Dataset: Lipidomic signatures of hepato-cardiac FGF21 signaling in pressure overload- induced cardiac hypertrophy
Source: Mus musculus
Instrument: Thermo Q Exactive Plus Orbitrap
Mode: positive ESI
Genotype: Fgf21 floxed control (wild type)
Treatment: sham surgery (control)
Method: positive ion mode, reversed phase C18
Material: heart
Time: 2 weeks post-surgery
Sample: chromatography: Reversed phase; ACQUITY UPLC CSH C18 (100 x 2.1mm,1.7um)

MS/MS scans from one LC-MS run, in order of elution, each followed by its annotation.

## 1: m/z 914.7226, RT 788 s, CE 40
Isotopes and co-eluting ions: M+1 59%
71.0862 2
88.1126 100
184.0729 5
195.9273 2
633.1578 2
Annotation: Unassigned.

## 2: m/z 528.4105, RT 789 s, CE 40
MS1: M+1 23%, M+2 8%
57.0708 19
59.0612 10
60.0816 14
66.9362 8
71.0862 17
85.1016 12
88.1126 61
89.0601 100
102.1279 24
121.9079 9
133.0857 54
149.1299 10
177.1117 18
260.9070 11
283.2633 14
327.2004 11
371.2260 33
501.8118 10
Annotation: Fragments: 283.2633 C18H35O2+, 177.1117 C8H17O4+, 133.0857 C6H13O3+, 89.0601 C4H9O2+, 71.0862 C5H11+, 57.0708 C4H9+. The ion is C26H58NO9+. Likely class: Organooxygen compounds.

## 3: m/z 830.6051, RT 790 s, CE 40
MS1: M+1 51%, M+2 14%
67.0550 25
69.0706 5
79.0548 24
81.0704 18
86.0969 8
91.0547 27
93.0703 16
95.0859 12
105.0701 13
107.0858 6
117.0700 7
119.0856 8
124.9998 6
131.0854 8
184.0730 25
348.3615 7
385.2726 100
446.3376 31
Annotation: Peaks explained: 184.0730 C5H15NO4P+, 91.0547 C7H7+, 79.0548 C6H7+, 67.0550 C5H7+. The ion is C49H85NO7P+. Likely class: Glycerophospholipids.
